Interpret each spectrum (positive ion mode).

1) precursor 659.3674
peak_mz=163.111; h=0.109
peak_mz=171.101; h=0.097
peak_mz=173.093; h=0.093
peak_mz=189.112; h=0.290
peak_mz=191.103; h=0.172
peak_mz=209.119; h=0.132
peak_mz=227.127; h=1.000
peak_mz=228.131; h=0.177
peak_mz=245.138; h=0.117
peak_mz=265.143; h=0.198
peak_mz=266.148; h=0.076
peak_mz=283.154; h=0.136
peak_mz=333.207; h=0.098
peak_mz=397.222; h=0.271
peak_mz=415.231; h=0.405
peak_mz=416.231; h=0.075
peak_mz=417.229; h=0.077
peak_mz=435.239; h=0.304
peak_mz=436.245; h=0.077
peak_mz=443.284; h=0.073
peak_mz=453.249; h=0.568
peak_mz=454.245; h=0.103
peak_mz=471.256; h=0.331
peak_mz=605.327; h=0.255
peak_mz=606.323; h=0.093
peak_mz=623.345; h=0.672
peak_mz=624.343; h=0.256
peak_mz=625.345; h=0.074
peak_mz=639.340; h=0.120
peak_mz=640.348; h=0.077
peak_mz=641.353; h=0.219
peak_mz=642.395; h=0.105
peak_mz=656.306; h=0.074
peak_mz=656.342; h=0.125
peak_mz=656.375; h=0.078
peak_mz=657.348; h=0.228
Formula C32H47FN8O6 ([M+H]+), rings plus double bonds: 13. No structure assigned. RT 5.3 min.
Peak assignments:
m/z 623.345 C32H44FN8O4+ (loss of 2 H2O)
m/z 606.323 C32H41FN7O4+ (loss of 2 H2O + NH3)
m/z 453.249 C25H33N4O4+
m/z 415.231 C17H31N6O6+
m/z 397.222 C14H30FN6O6+
m/z 283.154 C15H23O5+
m/z 265.143 C15H21O4+
m/z 209.119 C9H18FO4+
m/z 189.112 C9H17O4+
m/z 173.093 C7H13N2O3+
m/z 171.101 C9H15O3+

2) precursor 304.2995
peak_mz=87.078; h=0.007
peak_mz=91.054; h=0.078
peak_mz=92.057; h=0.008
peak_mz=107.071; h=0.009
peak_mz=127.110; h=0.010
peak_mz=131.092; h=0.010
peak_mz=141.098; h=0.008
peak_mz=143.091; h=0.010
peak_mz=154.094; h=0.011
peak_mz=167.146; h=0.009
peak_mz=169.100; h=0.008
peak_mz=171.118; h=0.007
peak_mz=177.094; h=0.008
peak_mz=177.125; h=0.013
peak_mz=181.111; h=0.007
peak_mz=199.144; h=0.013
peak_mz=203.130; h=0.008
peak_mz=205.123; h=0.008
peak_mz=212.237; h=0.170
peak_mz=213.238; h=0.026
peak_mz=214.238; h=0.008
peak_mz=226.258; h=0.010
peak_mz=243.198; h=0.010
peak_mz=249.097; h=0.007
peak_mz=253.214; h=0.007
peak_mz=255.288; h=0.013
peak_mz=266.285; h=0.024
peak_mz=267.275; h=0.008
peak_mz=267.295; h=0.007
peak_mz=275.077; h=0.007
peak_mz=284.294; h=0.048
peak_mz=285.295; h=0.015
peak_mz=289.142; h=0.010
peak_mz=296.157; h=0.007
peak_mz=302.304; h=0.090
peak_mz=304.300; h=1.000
Benzododecinium, CCCCCCCCCCCC[N+](C)(C)Cc1ccccc1 or a close isomer (C21H38N, [M]+). Class: Benzene and substituted derivatives. RT 5.9 min.
Peak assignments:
m/z 304.300 C21H38N+ precursor
m/z 266.285 C18H36N+ (loss of C3H2)
m/z 212.237 C14H30N+ (loss of C7H8)
m/z 91.054 C7H7+
Ranked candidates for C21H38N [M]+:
Benzododecinium, CCCCCCCCCCCC[N+](C)(C)Cc1ccccc1: 94%
something else: 6%

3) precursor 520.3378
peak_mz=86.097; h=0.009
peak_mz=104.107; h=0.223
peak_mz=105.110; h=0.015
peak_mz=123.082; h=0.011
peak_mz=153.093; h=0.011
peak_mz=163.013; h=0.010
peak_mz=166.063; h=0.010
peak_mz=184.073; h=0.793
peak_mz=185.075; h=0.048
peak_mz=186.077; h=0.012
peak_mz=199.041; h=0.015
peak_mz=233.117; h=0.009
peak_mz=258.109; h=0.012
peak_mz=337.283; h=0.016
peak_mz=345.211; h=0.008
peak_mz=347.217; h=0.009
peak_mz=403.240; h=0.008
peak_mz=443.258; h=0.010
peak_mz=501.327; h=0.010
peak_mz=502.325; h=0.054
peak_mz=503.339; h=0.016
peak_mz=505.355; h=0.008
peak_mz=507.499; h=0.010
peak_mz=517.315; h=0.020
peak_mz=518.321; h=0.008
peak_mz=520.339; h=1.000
lysophosphatidylcholine; LPC 18:2; C26H50NO7P; [M+H]+. RT 5.9 min.
Peak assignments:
m/z 520.339 C26H51NO7P+ precursor
m/z 184.073 C5H15NO4P+
m/z 104.107 C5H14NO+

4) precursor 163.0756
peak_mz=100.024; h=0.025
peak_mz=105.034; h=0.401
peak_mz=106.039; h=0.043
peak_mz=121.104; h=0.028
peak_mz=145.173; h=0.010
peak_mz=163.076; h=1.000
Ion formula C10H11O2+; adduct and structure open. May be an in-source fragment. RT 6.2 min.
Peak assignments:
m/z 163.076 C10H11O2+ precursor
m/z 105.034 C7H5O+ (loss of C3H6O)

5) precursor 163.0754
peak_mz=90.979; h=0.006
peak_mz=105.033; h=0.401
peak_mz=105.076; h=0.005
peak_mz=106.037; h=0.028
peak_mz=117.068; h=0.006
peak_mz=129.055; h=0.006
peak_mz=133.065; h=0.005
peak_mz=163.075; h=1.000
Ion formula C10H11O2+; adduct and structure open. May be an in-source fragment. RT 6.3 min.
Peak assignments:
m/z 163.075 C10H11O2+ precursor
m/z 105.033 C7H5O+ (loss of C3H6O)

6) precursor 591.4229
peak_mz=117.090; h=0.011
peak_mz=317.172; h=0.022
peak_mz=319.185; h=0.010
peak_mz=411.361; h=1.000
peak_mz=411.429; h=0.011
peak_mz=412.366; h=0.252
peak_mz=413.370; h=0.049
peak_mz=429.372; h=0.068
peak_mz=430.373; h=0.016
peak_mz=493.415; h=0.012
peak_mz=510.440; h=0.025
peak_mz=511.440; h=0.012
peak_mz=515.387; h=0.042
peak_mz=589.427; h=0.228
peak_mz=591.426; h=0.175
Likely formula C35H58O7 ([M+H]+, ion C35H59O7+). RT 7.5 min.
Peak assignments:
m/z 591.426 C35H59O7+ precursor
m/z 429.372 C29H49O2+
m/z 411.361 C29H47O+
Ranked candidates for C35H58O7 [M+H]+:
CCC(CCC(C)C1CCC2C3C(=O)C=C4CC(OC5OC(CO)C(O)C(O)C5O)CCC4(C)C3CCC12C)C(C)C: 47%
something else: 53%

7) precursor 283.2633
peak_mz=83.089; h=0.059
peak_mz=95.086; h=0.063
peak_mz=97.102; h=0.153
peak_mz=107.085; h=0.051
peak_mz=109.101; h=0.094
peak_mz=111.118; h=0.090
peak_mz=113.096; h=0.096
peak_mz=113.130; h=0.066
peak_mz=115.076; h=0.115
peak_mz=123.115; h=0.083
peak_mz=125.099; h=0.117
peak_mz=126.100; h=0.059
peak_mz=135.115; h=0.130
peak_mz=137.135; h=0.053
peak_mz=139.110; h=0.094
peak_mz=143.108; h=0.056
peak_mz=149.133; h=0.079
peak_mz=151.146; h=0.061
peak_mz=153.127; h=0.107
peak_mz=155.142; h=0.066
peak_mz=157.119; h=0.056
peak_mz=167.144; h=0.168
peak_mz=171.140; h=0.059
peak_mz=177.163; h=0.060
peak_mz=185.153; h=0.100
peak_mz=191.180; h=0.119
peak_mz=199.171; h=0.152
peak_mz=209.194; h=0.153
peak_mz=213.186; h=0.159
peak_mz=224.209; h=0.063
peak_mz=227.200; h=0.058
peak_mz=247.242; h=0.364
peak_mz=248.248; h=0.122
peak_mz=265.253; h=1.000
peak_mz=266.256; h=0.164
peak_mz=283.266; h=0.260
Ion formula C18H35O2+; adduct and structure open. RT 8.0 min.
Peak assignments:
m/z 283.266 C18H35O2+ precursor
m/z 265.253 C18H33O+ (loss of H2O)
m/z 247.242 C18H31+ (loss of 2 H2O)
m/z 227.200 C14H27O2+ (loss of C4H8)
m/z 185.153 C11H21O2+ (loss of C7H14)
m/z 167.144 C11H19O+
m/z 153.127 C10H17O+
m/z 149.133 C11H17+
m/z 143.108 C8H15O2+
m/z 115.076 C6H11O2+
m/z 113.096 C7H13O+
m/z 111.118 C8H15+
m/z 109.101 C8H13+
m/z 107.085 C8H11+
m/z 97.102 C7H13+
m/z 95.086 C7H11+

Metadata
Source given for the study: Homo sapiens
Acquired on: maXis
Study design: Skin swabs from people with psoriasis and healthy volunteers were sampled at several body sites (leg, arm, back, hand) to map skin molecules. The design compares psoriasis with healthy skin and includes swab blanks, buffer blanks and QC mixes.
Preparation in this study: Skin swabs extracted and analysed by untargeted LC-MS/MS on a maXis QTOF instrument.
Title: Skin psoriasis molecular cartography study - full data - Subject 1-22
